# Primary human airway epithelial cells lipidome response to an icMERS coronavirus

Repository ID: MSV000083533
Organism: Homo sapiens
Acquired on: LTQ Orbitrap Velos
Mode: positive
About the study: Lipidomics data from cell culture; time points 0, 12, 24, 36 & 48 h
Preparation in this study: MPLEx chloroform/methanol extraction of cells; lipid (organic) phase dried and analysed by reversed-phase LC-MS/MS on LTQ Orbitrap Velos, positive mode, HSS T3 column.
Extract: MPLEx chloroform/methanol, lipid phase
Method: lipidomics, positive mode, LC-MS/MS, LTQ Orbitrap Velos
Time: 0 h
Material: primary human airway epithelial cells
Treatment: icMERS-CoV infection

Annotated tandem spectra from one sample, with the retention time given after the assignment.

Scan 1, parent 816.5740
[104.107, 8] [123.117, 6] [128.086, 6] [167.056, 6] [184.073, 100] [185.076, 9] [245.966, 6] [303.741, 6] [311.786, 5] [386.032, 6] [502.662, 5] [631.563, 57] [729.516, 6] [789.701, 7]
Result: phosphatidylserine; PS 38:2; C44H82NO10P; [M+H]+. It comes off at 22.0 min.
Peaks: 123.117 = C9H15+; 631.563 = C41H75O4+

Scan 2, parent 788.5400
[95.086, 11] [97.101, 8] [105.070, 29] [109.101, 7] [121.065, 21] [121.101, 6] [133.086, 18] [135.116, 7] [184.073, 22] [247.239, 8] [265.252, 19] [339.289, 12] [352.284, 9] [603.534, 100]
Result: PS 36:2, C42H78NO10P, [M+H]+; phosphatidylserine by its class-specific fragments. It comes off at 9.0 min.
Peaks: 95.086 = C7H11+; 97.101 = C7H13+; 105.070 = C8H9+; 109.101 = C8H13+; 121.065 = C8H9O+; 121.101 = C9H13+; 135.116 = C10H15+; 265.252 = C18H33O+; 339.289 = C21H39O3+; 352.284 = C21H38NO3+; 603.534 = C39H71O4+

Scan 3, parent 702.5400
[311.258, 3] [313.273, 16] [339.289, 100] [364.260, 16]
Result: Likely formula C39H76NO7P ([M+H]+, ion C39H77NO7P+). Estimated probability 0.98. It comes off at 61.7 min.
Peaks: 313.273 = C19H37O3+; 339.289 = C21H39O3+; 364.260 = C18H39NO4P+

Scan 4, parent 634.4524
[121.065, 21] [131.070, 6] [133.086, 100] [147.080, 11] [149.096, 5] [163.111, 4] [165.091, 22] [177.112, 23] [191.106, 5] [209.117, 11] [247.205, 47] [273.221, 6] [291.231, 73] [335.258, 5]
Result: Nonoxynol-9, CCCCCCCCCc1ccc(OCCOCCOCCOCCOCCOCCOCCOCCOCCO)cc1 or a close isomer (C33H60O10, [M+NH4]+). Estimated probability 1.00. It comes off at 17.3 min.
Chance of each structure for C33H60O10 [M+NH4]+: Nonoxynol-9, CCCCCCCCCc1ccc(OCCOCCOCCOCCOCCOCCOCCOCCOCCO)cc1 33%; CCC(C)CC(C)(CC)c1ccc(OCCOCCOCCOCCOCCOCCOCCOCCOCCO)cc1 6%; CCC(C)CCC(CC)c1ccc(OCCOCCOCCOCCOCCOCCOCCOCCOCCO)cc1 5%; CCCCCCC(C)(C)c1ccc(OCCOCCOCCOCCOCCOCCOCCOCCOCCO)cc1 4%; none of these 52%
Peaks: 121.065 = C8H9O+; 131.070 = C6H11O3+; 133.086 = C6H13O3+; 147.080 = C10H11O+; 149.096 = C10H13O+; 165.091 = C10H13O2+; 177.112 = C8H17O4+; 191.106 = C12H15O2+; 209.117 = C12H17O3+; 247.205 = C17H27O+; 273.221 = C19H29O+; 291.231 = C19H31O2+; 335.258 = C21H35O3+

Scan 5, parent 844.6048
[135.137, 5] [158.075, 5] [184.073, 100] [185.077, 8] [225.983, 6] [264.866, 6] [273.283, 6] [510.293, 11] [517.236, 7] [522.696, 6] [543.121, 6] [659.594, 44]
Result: Fragments are those of a phosphatidylserine. Mass fits PS 40:2, C46H86NO10P, as [M+H]+. It comes off at 29.8 min.
Peaks: 659.594 = C43H79O4+

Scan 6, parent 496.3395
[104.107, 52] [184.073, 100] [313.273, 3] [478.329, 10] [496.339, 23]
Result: Level 3: LPC 16:0 | C24H50NO7P | [M+H]+. It comes off at 20.9 min.
Peaks: 104.107 = C5H14NO+; 184.073 = C5H15NO4P+; 478.329 = C24H49NO6P+ (H2O lost); 496.339 = C24H51NO7P+ precursor

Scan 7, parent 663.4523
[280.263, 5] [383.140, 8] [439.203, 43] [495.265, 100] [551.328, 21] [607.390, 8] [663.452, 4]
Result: C42H63O4P, seen as [M+H]+. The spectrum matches Tris(2,4-di-tert-butylphenyl)phosphate, CC(C)(C)c1ccc(OP(=O)(Oc2ccc(C(C)(C)C)cc2C(C)(C)C)Oc2ccc(C(C)(C)C)cc2C(C)(C)C)c(C(C)(C)C)c1 (MSI level 2). It comes off at 62.8 min.
Peaks: 383.140 = C22H24O4P+; 439.203 = C26H32O4P+; 495.265 = C30H40O4P+; 551.328 = C34H48O4P+; 607.390 = C38H56O4P+ (C4H8 lost); 663.452 = C42H64O4P+ precursor

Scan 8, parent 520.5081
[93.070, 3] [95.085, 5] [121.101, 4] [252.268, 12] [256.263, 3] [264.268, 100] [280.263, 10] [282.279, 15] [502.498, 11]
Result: Lipid: Cer 18:1;O2/16:0 (C34H67NO3, [M+H-H2O]+). It comes off at 54.3 min.
Peaks: 95.085 = C7H11+; 252.268 = C17H34N+; 264.268 = C18H34N+; 280.263 = C18H34NO+; 282.279 = C18H36NO+; 502.498 = C34H64NO+ (H2O lost)

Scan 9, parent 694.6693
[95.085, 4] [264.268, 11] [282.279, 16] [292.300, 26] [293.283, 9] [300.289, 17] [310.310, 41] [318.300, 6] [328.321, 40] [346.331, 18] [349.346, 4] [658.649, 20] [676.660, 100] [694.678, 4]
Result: Likely formula C44H87NO4 ([M+H]+, ion C44H88NO4+). Estimated probability 0.96. It comes off at 63.0 min.
Peaks: 264.268 = C18H34N+; 282.279 = C18H36NO+; 292.300 = C20H38N+; 293.283 = C20H37O+; 300.289 = C18H38NO2+; 310.310 = C20H40NO+; 318.300 = C18H40NO3+; 328.321 = C20H42NO2+; 346.331 = C20H44NO3+; 349.346 = C24H45O+; 658.649 = C44H84NO2+ (2 H2O lost); 676.660 = C44H86NO3+ (H2O lost); 694.678 = C44H88NO4+ precursor

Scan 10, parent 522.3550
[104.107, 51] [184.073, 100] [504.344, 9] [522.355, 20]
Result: Fragments are those of a lysophosphatidylcholine. Mass fits LPC 18:1, C26H52NO7P, as [M+H]+. The chain is known only by its carbons and double bonds. It comes off at 21.9 min.
Peaks: 104.107 = C5H14NO+; 184.073 = C5H15NO4P+; 504.344 = C26H51NO6P+ (H2O lost); 522.355 = C26H53NO7P+ precursor

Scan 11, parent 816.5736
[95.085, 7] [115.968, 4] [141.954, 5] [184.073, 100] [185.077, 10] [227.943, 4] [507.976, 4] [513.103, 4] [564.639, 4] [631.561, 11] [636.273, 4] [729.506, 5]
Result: [M+H]+ of PS 38:2, C44H82NO10P. Estimated probability 0.91. It comes off at 24.1 min.
Peaks: 95.085 = C7H11+; 184.073 = C5H15NO4P+; 729.506 = C40H74O9P+ (C4H9NO lost)

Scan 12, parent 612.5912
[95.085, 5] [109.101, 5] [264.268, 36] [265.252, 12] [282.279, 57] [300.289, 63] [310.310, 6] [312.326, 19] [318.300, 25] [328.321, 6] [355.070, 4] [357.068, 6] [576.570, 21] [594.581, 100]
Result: Likely formula C38H77NO4 ([M+H]+, ion C38H78NO4+). Likely class: Sphingolipids. Estimated probability 1.00. It comes off at 58.5 min.
Peaks: 95.085 = C7H11+; 109.101 = C8H13+; 264.268 = C18H34N+; 265.252 = C18H33O+; 282.279 = C18H36NO+; 300.289 = C18H38NO2+; 310.310 = C20H40NO+; 312.326 = C20H42NO+; 318.300 = C18H40NO3+; 328.321 = C20H42NO2+; 576.570 = C38H74NO2+ (2 H2O lost); 594.581 = C38H76NO3+ (H2O lost)

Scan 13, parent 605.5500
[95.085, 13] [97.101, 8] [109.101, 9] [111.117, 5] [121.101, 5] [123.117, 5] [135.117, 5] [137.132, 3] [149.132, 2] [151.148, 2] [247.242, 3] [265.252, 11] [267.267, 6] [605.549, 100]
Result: Likely formula C39H74O5 ([M+H-H2O]+, ion C39H73O4+). Estimated probability 0.95. It comes off at 59.9 min.
Peaks: 95.085 = C7H11+; 97.101 = C7H13+; 109.101 = C8H13+; 111.117 = C8H15+; 121.101 = C9H13+; 123.117 = C9H15+; 135.117 = C10H15+; 137.132 = C10H17+; 149.132 = C11H17+; 151.148 = C11H19+; 247.242 = C18H31+; 265.252 = C18H33O+; 267.267 = C18H35O+; 605.549 = C39H73O4+ precursor

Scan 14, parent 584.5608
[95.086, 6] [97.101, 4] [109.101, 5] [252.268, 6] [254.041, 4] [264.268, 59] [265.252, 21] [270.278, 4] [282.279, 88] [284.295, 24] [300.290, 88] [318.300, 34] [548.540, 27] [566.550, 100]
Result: Likely formula C36H73NO4 ([M+H]+, ion C36H74NO4+). Estimated probability 1.00. It comes off at 55.7 min.
Peaks: 95.086 = C7H11+; 97.101 = C7H13+; 109.101 = C8H13+; 252.268 = C17H34N+; 264.268 = C18H34N+; 265.252 = C18H33O+; 282.279 = C18H36NO+; 284.295 = C18H38NO+; 300.290 = C18H38NO2+; 318.300 = C18H40NO3+; 548.540 = C36H70NO2+ (2 H2O lost); 566.550 = C36H72NO3+ (H2O lost)

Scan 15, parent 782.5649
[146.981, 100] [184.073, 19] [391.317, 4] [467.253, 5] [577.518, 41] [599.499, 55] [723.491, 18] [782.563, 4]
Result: [M+Na]+ of PC 34:1, C42H82NO8P. Estimated probability 0.97. It comes off at 86.3 min.
Peaks: 146.981 = C2H5NaO4P+; 467.253 = C23H41NaO6P+; 723.491 = C39H73NaO8P+ (C3H9N lost); 782.563 = C42H82NNaO8P+ precursor

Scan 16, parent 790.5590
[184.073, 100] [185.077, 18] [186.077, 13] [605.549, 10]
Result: Likely formula C42H80NO10P ([M+H]+, ion C42H81NO10P+). Likely class: Glycerophospholipids. Estimated probability 0.93. It comes off at 59.1 min.
Peaks: 184.073 = C5H15NO4P+; 605.549 = C39H73O4+

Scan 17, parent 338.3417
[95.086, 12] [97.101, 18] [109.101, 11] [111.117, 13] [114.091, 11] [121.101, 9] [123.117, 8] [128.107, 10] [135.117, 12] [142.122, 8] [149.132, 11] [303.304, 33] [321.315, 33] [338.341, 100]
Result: Likely formula C22H43NO ([M+H]+, ion C22H44NO+). Estimated probability 0.98. It comes off at 40.8 min.
Peaks: 95.086 = C7H11+; 97.101 = C7H13+; 109.101 = C8H13+; 111.117 = C8H15+; 114.091 = C6H12NO+; 121.101 = C9H13+; 123.117 = C9H15+; 128.107 = C7H14NO+; 135.117 = C10H15+; 142.122 = C8H16NO+; 149.132 = C11H17+; 303.304 = C22H39+ (H2O + NH3 lost); 321.315 = C22H41O+ (NH3 lost); 338.341 = C22H44NO+ precursor

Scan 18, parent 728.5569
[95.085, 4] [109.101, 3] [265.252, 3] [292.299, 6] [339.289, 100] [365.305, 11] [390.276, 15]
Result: Likely formula C41H78NO7P ([M+H]+, ion C41H79NO7P+). Likely class: Glycerophospholipids. Estimated probability 0.96. It comes off at 65.0 min.
Peaks: 292.299 = C20H38N+; 339.289 = C21H39O3+; 365.305 = C23H41O3+

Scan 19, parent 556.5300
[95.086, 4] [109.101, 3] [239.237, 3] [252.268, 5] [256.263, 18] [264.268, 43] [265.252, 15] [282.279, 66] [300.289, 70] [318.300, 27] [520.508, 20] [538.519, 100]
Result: Likely formula C34H69NO4 ([M+H]+, ion C34H70NO4+). Estimated probability 0.98. It comes off at 49.3 min.
Peaks: 95.086 = C7H11+; 252.268 = C17H34N+; 256.263 = C16H34NO+; 264.268 = C18H34N+; 265.252 = C18H33O+; 282.279 = C18H36NO+; 300.289 = C18H38NO2+; 318.300 = C18H40NO3+; 520.508 = C34H66NO2+ (2 H2O lost); 538.519 = C34H68NO3+ (H2O lost)

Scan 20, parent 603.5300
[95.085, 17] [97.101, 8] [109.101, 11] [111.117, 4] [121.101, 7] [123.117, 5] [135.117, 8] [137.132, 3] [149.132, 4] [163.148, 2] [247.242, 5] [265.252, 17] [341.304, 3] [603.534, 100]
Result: Likely formula C39H72O5 ([M+H-H2O]+, ion C39H71O4+). Likely class: Glycerolipids. Estimated probability 0.96. It comes off at 54.7 min.
Peaks: 95.085 = C7H11+; 97.101 = C7H13+; 109.101 = C8H13+; 111.117 = C8H15+; 121.101 = C9H13+; 123.117 = C9H15+; 135.117 = C10H15+; 137.132 = C10H17+; 149.132 = C11H17+; 163.148 = C12H19+; 247.242 = C18H31+; 265.252 = C18H33O+; 341.304 = C21H41O3+; 603.534 = C39H71O4+ precursor
